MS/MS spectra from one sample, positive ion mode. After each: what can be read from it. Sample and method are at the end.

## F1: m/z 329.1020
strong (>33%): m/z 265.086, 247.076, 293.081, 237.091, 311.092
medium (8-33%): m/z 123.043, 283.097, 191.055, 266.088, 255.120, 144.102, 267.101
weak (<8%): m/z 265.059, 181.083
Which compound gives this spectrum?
C18H17O6+; most likely C18H16O6 as [M+H]+. No structure assigned. Elutes at 179 s.
Assigned peaks: 191.055 C7H11O6+ loss of C11H6; 237.091 C16H13O2+ loss of C2H4O4; 247.076 C17H11O2+ loss of CH6O4; 265.086 C17H13O3+ loss of CH2O2 + H2O; 267.101 C17H15O3+ loss of CH2O3; 283.097 C17H15O4+ loss of CH2O2; 293.081 C18H13O4+ loss of 2 H2O; 311.092 C18H15O5+ loss of H2O
Chance of each structure for C18H16O6 [M+H]+: Americanin D, O=CC=Cc1cc(O)c2c(c1)C(CO)C(c1ccc(O)c(O)c1)O2, p=7%; 2,4-bis(4-hydroxyphenyl)cyclobutane-1,3-dicarboxylic acid, O=C(O)C1C(c2ccc(O)cc2)C(C(=O)O)C1c1ccc(O)cc1, p=5%; 3,4-bis(2-hydroxyphenyl)cyclobutane-1,2-dicarboxylic acid, O=C(O)C1C(C(=O)O)C(c2ccccc2O)C1c1ccccc1O, p=4%; other, p=84%

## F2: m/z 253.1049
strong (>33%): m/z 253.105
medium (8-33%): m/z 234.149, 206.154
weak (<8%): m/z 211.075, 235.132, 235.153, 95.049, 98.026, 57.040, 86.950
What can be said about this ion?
Not annotated. Elutes at 182 s.

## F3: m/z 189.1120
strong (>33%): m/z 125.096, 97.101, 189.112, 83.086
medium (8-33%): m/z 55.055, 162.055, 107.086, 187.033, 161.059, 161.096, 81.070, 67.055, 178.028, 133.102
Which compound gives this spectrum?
C9H17O4+; most likely C9H16O4 as [M+H]+. No structure assigned. Elutes at 193 s.
Assigned peaks: 55.055 C4H7+ loss of C5H10O4; 67.055 C5H7+ loss of C4H10O4; 81.070 C6H9+ loss of C3H8O4; 83.086 C6H11+ loss of C3H6O4; 97.101 C7H13+ loss of C2H4O4; 107.086 C8H11+ loss of CH6O4; 125.096 C8H13O+ loss of CH2O2 + H2O; 189.112 precursor
Chance of each structure for C9H16O4 [M+H]+: Azelaic acid, O=C(O)CCCCCCCC(=O)O, p=49%; 3-ethylheptanedioic acid, CCC(CCCC(=O)O)CC(=O)O, p=3%; 3,4-dimethylheptanedioic acid, CC(CCC(=O)O)C(C)CC(=O)O, p=3%; other, p=45%

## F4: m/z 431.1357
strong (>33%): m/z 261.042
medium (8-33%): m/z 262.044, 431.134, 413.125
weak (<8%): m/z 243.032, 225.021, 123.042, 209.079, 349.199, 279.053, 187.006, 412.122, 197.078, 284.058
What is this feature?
No confident match or formula. Elutes at 193 s.

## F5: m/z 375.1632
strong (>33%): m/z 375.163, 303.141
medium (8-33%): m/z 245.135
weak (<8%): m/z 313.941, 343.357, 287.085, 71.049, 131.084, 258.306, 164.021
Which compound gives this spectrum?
Not annotated. Elutes at 181 s.

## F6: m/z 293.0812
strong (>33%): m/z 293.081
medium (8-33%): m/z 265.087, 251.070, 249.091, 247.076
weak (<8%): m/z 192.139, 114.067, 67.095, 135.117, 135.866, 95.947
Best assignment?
The ion is C18H13O4+. Elutes at 181 s.
Assigned peaks: 247.076 C17H11O2+ loss of CH2O2; 249.091 C17H13O2+ loss of CO2; 251.070 C16H11O3+ loss of C2H2O; 265.087 C17H13O3+ loss of CO; 293.081 precursor

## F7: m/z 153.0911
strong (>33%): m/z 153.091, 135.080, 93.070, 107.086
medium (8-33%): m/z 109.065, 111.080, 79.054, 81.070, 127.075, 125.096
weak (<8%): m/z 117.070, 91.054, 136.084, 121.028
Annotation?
The ion is C9H13O2+. Elutes at 188 s.
Assigned peaks: 79.054 C6H7+ loss of C3H6O2; 81.070 C6H9+ loss of C3H4O2; 91.054 C7H7+ loss of C2H6O2; 93.070 C7H9+ loss of C2H4O2; 107.086 C8H11+ loss of CH2O2; 109.065 C7H9O+ loss of C2H4O; 111.080 C7H11O+ loss of C2H2O; 117.070 C9H9+ loss of 2 H2O; 125.096 C8H13O+ loss of CO; 127.075 C7H11O2+ loss of C2H2; 135.080 C9H11O+ loss of H2O; 153.091 precursor

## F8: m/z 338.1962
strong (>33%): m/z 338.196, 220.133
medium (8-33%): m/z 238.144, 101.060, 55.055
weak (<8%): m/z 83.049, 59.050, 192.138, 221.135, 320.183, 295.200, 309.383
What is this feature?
The ion is C18H28NO5+. Elutes at 178 s.
Assigned peaks: 55.055 C4H7+; 59.050 C3H7O+; 83.049 C5H7O+; 101.060 C5H9O2+; 192.138 C12H18NO+ loss of C6H10O4; 220.133 C13H18NO2+ loss of C5H10O3; 238.144 C13H20NO3+ loss of C5H8O2; 338.196 precursor
Chance of each structure for C18H27NO5 [M+H]+: Neosarranicine, CC=C(C)C(=O)OC1CCN2CCC(COC(=O)C(=CC)CO)C12, p=11%; 3,6-tigloyloxy-7-hydroxytropane, CC=C(C)C(=O)OC1CC2C(O)C(OC(=O)C(C)=CC)C(C1)N2C, p=6%; other, p=83%

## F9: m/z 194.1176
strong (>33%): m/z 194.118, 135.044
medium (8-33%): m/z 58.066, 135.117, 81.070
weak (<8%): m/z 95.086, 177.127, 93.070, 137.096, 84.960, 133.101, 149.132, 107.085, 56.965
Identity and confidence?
The ion is C11H16NO2+. Elutes at 186 s.
Assigned peaks: 58.066 C3H8N+ loss of C8H8O2; 81.070 C6H9+ loss of C5H7NO2; 93.070 C7H9+ loss of C4H7NO2; 95.086 C7H11+ loss of C4H5NO2; 107.085 C8H11+ loss of C3H5NO2; 133.101 C10H13+ loss of CH3NO2; 135.044 C8H7O2+ loss of C3H9N; 135.117 C10H15+ loss of CHNO2; 137.096 C9H13O+ loss of C2H3NO; 194.118 precursor
Chance of each structure for C11H16NO2 [M]+: (4-carboxyphenyl)methyl-trimethylazanium, C[N+](C)(C)Cc1ccc(C(=O)O)cc1, p=30%; other, p=70%

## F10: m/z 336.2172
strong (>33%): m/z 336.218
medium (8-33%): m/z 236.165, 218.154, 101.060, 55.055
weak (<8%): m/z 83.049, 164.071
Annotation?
The ion is C19H30NO4+. Elutes at 182 s.
Assigned peaks: 55.055 C4H7+; 83.049 C5H7O+; 101.060 C5H9O2+; 164.071 C9H10NO2+ loss of C10H20O2; 218.154 C14H20NO+ loss of C5H10O3; 236.165 C14H22NO2+ loss of C5H8O2; 336.218 precursor

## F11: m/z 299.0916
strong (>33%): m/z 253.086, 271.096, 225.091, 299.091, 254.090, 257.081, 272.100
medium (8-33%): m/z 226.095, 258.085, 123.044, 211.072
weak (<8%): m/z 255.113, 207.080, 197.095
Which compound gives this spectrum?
The ion is C17H15O5+. Elutes at 195 s.
Assigned peaks: 123.044 C7H7O2+ loss of C10H8O3; 197.095 C14H13O+ loss of C3H2O4; 207.080 C15H11O+ loss of C2H4O4; 225.091 C15H13O2+ loss of C2H2O3; 253.086 C16H13O3+ loss of CH2O2; 257.081 C15H13O4+ loss of C2H2O; 271.096 C16H15O4+ loss of CO; 299.091 precursor

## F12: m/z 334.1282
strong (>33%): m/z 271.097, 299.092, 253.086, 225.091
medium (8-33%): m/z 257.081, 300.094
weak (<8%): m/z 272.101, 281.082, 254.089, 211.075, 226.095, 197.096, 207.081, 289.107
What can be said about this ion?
The ion is C17H20NO6+. Elutes at 192 s.
Assigned peaks: 225.091 C15H13O2+ loss of C2H7NO4; 253.086 C16H13O3+ loss of CH7NO3; 257.081 C15H13O4+ loss of C2H7NO2; 271.097 C16H15O4+ loss of CH5NO2; 281.082 C17H13O4+ loss of 2 H2O + NH3; 299.092 C17H15O5+ loss of H2O + NH3

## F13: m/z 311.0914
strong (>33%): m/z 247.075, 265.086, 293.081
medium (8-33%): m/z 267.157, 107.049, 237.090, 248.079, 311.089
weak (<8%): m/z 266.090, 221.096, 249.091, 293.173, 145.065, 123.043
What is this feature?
The ion is C18H15O5+. Elutes at 186 s.
Assigned peaks: 107.049 C7H7O+; 123.043 C7H7O2+ loss of C11H8O3; 145.065 C10H9O+ loss of C8H6O4; 221.096 C16H13O+ loss of C2H2O4; 237.090 C16H13O2+ loss of C2H2O3; 247.075 C17H11O2+ loss of CH2O2 + H2O; 249.091 C17H13O2+ loss of CH2O3; 265.086 C17H13O3+ loss of CH2O2; 293.081 C18H13O4+ loss of H2O; 311.089 precursor

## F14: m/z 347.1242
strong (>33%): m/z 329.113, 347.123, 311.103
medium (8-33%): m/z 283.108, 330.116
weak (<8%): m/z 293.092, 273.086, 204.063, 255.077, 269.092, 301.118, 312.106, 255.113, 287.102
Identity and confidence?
C17H19N2O6+; most likely C17H18N2O6 as [M+H]+. No structure assigned. Elutes at 185 s.
Assigned peaks: 255.077 C14H11N2O3+ loss of C3H8O3; 269.092 C15H13N2O3+ loss of C2H6O3; 273.086 C14H13N2O4+ loss of C3H6O2; 283.108 C16H15N2O3+ loss of CH2O2 + H2O; 293.092 C17H13N2O3+ loss of 3 H2O; 301.118 C16H17N2O4+ loss of CH2O2; 311.103 C17H15N2O4+ loss of 2 H2O; 329.113 C17H17N2O5+ loss of H2O; 347.123 precursor
Chance of each structure for C17H18N2O6 [M+H]+: O=Cc1cc(CCC(=O)O)c(Cc2[nH]c(C=O)cc2CCC(=O)O)[nH]1, p=21%; other, p=79%

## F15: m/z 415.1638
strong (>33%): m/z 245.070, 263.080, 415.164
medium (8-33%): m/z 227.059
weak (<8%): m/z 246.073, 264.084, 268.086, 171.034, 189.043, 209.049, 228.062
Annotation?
No confident match or formula. Elutes at 194 s.

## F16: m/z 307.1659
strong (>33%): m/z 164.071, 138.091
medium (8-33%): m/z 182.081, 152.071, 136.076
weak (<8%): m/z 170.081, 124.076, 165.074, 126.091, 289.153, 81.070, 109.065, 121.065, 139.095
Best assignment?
The ion is C16H23N2O4+. Elutes at 180 s.
Assigned peaks: 124.076 C7H10NO+ loss of C9H13NO3; 126.091 C7H12NO+ loss of C9H11NO3; 136.076 C8H10NO+ loss of C8H13NO3; 138.091 C8H12NO+ loss of C8H11NO3; 152.071 C8H10NO2+ loss of C8H13NO2; 164.071 C9H10NO2+ loss of C7H13NO2; 170.081 C8H12NO3+ loss of C8H11NO; 182.081 C9H12NO3+ loss of C7H11NO

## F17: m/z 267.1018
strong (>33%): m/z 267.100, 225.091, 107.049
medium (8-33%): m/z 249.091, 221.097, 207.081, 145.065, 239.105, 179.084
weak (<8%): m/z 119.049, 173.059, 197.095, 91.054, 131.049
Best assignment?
Unassigned. Elutes at 180 s.

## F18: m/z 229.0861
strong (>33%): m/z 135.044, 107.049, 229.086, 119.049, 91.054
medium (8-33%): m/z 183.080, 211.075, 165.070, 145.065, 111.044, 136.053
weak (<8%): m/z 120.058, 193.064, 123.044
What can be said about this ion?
The ion is C14H13O3+. Elutes at 178 s.
Assigned peaks: 91.054 C7H7+ loss of C7H6O3; 107.049 C7H7O+ loss of C7H6O2; 111.044 C6H7O2+ loss of C8H6O; 119.049 C8H7O+ loss of C6H6O2; 123.044 C7H7O2+ loss of C7H6O; 135.044 C8H7O2+ loss of C6H6O; 145.065 C10H9O+ loss of C4H4O2; 165.070 C13H9+ loss of CH2O2 + H2O; 183.080 C13H11O+ loss of CH2O2; 193.064 C14H9O+ loss of 2 H2O; 211.075 C14H11O2+ loss of H2O; 229.086 precursor

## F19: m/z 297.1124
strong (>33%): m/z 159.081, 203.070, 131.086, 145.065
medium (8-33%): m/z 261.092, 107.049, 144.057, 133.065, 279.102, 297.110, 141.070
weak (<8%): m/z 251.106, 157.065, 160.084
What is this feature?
The ion is C18H17O4+. Elutes at 184 s.
Assigned peaks: 107.049 C7H7O+ loss of C11H10O3; 131.086 C10H11+ loss of C8H6O4; 133.065 C9H9O+ loss of C9H8O3; 141.070 C11H9+ loss of C7H8O4; 144.057 C10H8O+•; 145.065 C10H9O+ loss of C8H8O3; 157.065 C11H9O+ loss of C7H8O3; 159.081 C11H11O+ loss of C7H6O3; 203.070 C12H11O3+ loss of C6H6O; 251.106 C17H15O2+ loss of CH2O2; 261.092 C18H13O2+ loss of 2 H2O; 279.102 C18H15O3+ loss of H2O; 297.110 precursor

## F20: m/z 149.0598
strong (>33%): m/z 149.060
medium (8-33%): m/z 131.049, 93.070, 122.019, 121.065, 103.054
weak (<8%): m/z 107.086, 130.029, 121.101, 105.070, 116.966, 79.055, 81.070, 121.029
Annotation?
The ion is C9H9O2+. Elutes at 199 s.
Assigned peaks: 79.055 C6H7+ loss of C3H2O2; 93.070 C7H9+ loss of C2O2; 103.054 C8H7+ loss of CH2O2; 105.070 C8H9+ loss of CO2; 121.029 C7H5O2+ loss of C2H4; 121.065 C8H9O+ loss of CO; 131.049 C9H7O+ loss of H2O; 149.060 precursor

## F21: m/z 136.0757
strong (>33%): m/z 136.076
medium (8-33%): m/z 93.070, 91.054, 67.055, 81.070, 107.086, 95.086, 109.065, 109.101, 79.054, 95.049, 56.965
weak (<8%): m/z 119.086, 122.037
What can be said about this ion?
The ion is C8H10NO+. Elutes at 199 s.
Assigned peaks: 67.055 C5H7+ loss of C3H3NO; 79.054 C6H7+ loss of C2H3NO; 81.070 C6H9+ loss of C2HNO; 91.054 C7H7+ loss of CH3NO; 93.070 C7H9+ loss of HNCO; 95.049 C6H7O+ loss of C2H3N; 109.065 C7H9O+ loss of HCN; 136.076 precursor

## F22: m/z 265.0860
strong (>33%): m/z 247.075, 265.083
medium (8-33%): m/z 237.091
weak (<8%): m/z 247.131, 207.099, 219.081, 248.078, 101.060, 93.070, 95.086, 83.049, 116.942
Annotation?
The ion is C17H13O3+. Elutes at 188 s.
Assigned peaks: 83.049 C5H7O+ loss of C12H6O2; 219.081 C16H11O+ loss of CH2O2; 237.091 C16H13O2+ loss of CO; 247.075 C17H11O2+ loss of H2O; 265.083 precursor

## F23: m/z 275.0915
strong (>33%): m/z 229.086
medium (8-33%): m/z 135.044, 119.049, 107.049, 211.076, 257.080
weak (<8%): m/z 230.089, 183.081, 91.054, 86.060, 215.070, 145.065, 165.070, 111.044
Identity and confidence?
C15H15O5+; most likely C15H14O5 as [M+H]+. No structure assigned. Elutes at 179 s.
Assigned peaks: 91.054 C7H7+ loss of C8H8O5; 107.049 C7H7O+ loss of C8H8O4; 119.049 C8H7O+ loss of C7H8O4; 135.044 C8H7O2+ loss of C7H8O3; 183.081 C13H11O+ loss of C2H4O4; 211.076 C14H11O2+ loss of CH2O2 + H2O; 215.070 C13H11O3+ loss of C2H4O2; 229.086 C14H13O3+ loss of CH2O2; 257.080 C15H13O4+ loss of H2O

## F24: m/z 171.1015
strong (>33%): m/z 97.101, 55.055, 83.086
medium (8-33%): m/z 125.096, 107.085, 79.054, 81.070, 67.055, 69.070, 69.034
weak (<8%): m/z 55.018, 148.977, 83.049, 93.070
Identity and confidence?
The ion is C9H15O3+. Elutes at 192 s.
Assigned peaks: 55.018 C3H3O+ loss of C6H12O2; 55.055 C4H7+ loss of C5H8O3; 67.055 C5H7+ loss of C4H8O3; 69.034 C4H5O+ loss of C5H10O2; 69.070 C5H9+ loss of C4H6O3; 79.054 C6H7+ loss of C3H8O3; 81.070 C6H9+ loss of C3H6O3; 83.049 C5H7O+ loss of C4H8O2; 83.086 C6H11+ loss of C3H4O3; 93.070 C7H9+ loss of C2H6O3; 97.101 C7H13+ loss of C2H2O3; 107.085 C8H11+ loss of CH2O2 + H2O; 125.096 C8H13O+ loss of CH2O2

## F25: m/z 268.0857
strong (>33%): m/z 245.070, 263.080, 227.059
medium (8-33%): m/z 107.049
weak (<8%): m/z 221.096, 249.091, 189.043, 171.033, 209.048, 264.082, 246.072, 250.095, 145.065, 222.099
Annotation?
Unassigned. Elutes at 194 s.

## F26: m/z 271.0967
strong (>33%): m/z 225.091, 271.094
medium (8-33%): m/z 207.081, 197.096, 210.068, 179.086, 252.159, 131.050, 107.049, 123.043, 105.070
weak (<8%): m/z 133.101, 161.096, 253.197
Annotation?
C16H15O4+; most likely C16H14O4 as [M+H]+. No structure assigned. Elutes at 184 s.
Assigned peaks: 105.070 C8H9+ loss of C8H6O4; 107.049 C7H7O+ loss of C9H8O3; 123.043 C7H7O2+ loss of C9H8O2; 131.050 C9H7O+ loss of C7H8O3; 179.086 C14H11+ loss of C2H4O4; 197.096 C14H13O+ loss of C2H2O3; 207.081 C15H11O+ loss of CH2O2 + H2O; 210.068 C14H10O2+•; 225.091 C15H13O2+ loss of CH2O2; 271.094 precursor
Chance of each structure for C16H14O4 [M+H]+: 2-(6-hydroxy-9H-xanthen-3-yl)propanoic acid, CC(C(=O)O)c1ccc2c(c1)Oc1cc(O)ccc1C2, p=15%; O=C(O)Cc1cc(O)cc(C=Cc2ccc(O)cc2)c1, p=8%; 2-[3-(3-hydroxybenzoyl)phenyl]propanoic acid, CC(C(=O)O)c1cccc(C(=O)c2cccc(O)c2)c1, p=3%; other, p=74%

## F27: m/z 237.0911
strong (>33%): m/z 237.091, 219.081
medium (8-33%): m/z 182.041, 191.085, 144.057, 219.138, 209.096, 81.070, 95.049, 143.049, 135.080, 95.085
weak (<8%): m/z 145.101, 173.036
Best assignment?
The ion is C16H13O2+. Likely class: Naphthalenes. Elutes at 192 s.
Assigned peaks: 95.049 C6H7O+ loss of C10H6O; 143.049 C10H7O+ loss of C6H6O; 144.057 C10H8O+•; 191.085 C15H11+ loss of CH2O2; 209.096 C15H13O+ loss of CO; 219.081 C16H11O+ loss of H2O; 237.091 precursor

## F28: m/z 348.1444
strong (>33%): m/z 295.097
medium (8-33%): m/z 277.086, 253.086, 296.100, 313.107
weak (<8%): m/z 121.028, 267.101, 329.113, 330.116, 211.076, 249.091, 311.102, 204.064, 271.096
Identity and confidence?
C18H22NO6+; most likely C18H18O6 as [M+NH4]+. No structure assigned. Elutes at 189 s.
Assigned peaks: 121.028 C7H5O2+; 211.076 C14H11O2+ loss of C4H11NO4; 253.086 C16H13O3+ loss of C2H9NO3; 267.101 C17H15O3+ loss of CH7NO3; 277.086 C18H13O3+ loss of H9NO3; 295.097 C18H15O4+ loss of 2 H2O + NH3; 313.107 C18H17O5+ loss of H2O + NH3
Chance of each structure for C18H18O6 [M+NH4]+: O=C(O)CCc1ccc(Oc2cc(CCC(=O)O)ccc2O)cc1, p=9%; O=C(O)CCc1ccc(O)c(-c2cc(CCC(=O)O)ccc2O)c1, p=8%; O=C(O)CC(c1cccc(O)c1)C(CC(=O)O)c1cccc(O)c1 (in silico), p=3%; other, p=80%

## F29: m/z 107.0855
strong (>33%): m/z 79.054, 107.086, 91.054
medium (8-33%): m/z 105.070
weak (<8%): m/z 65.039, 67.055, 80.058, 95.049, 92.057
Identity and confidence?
The ion is C8H11+. Elutes at 193 s.
Assigned peaks: 65.039 C5H5+ loss of C3H6; 67.055 C5H7+ loss of C3H4; 79.054 C6H7+ loss of C2H4; 91.054 C7H7+ loss of CH4; 107.086 precursor

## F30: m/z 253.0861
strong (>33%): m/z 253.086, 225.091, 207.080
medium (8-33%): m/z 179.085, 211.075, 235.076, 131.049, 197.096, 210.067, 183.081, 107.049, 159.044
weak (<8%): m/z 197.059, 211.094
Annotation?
The ion is C16H13O3+. Elutes at 191 s.
Assigned peaks: 107.049 C7H7O+ loss of C9H6O2; 131.049 C9H7O+ loss of C7H6O2; 159.044 C10H7O2+ loss of C6H6O; 179.085 C14H11+ loss of C2H2O3; 183.081 C13H11O+ loss of C3H2O2; 197.059 C13H9O2+ loss of C3H4O; 197.096 C14H13O+ loss of C2O2; 207.080 C15H11O+ loss of CH2O2; 210.067 C14H10O2+•; 211.075 C14H11O2+ loss of C2H2O; 225.091 C15H13O2+ loss of CO; 235.076 C16H11O2+ loss of H2O; 253.086 precursor

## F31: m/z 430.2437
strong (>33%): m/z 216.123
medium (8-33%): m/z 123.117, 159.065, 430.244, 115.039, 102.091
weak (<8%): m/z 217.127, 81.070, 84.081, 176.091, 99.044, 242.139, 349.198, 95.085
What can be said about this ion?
The ion is C21H36NO8+. Elutes at 185 s.
Assigned peaks: 81.070 C6H9+; 84.081 C5H10N+; 99.044 C5H7O2+; 102.091 C5H12NO+; 115.039 C5H7O3+; 123.117 C9H15+; 159.065 C7H11O4+; 176.091 C7H14NO4+; 216.123 C10H18NO4+; 242.139 C12H20NO4+ loss of C9H16O4; 430.244 precursor

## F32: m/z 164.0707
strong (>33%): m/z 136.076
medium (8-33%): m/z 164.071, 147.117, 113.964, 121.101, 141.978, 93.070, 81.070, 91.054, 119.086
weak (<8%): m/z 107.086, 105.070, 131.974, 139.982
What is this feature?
The ion is C9H10NO2+. Elutes at 200 s.
Assigned peaks: 81.070 C6H9+ loss of C3HNO2; 91.054 C7H7+ loss of C2H3NO2; 93.070 C7H9+ loss of C2HNO2; 105.070 C8H9+ loss of CHNO2; 136.076 C8H10NO+ loss of CO; 164.071 precursor
Chance of each structure for C9H11NO3 [M+H-H2O]+: Tyrosine, NC(Cc1ccc(O)cc1)C(=O)O, p=15%; 2-(2-imino-6-oxocyclohexylidene)propanoic acid, CC(C(=O)O)=C1C(=N)CCCC1=O, p=5%; CC(=O)c1c(CO)cnc(C)c1O, p=4%; 3-Hydroxyphenylalanine, NC(Cc1cccc(O)c1)C(=O)O, p=3%; other, p=73%

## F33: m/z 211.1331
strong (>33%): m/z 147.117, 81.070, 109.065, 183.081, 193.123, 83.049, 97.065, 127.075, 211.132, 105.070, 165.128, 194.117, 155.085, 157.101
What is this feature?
The ion is C12H19O3+. Elutes at 201 s.
Assigned peaks: 81.070 C6H9+ loss of C6H10O3; 83.049 C5H7O+ loss of C7H12O2; 97.065 C6H9O+ loss of C6H10O2; 105.070 C8H9+ loss of C4H10O3; 109.065 C7H9O+ loss of C5H10O2; 127.075 C7H11O2+ loss of C5H8O; 147.117 C11H15+ loss of CH2O2 + H2O; 157.101 C12H13+ loss of 3 H2O; 165.128 C11H17O+ loss of CH2O2; 193.123 C12H17O2+ loss of H2O; 211.132 precursor

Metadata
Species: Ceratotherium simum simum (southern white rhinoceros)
MS platform: Q Exactive
Preparation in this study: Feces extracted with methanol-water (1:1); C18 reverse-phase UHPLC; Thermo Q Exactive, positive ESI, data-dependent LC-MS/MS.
Setting: zoo
Latitude and longitude as deposited: 32.88 N, 117.23 W
Material: feces
Sex: female
Health: healthy
Method: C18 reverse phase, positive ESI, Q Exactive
Extract: methanol-water (1:1)
Title: SD Zoo - Rhino fecal samples 2019
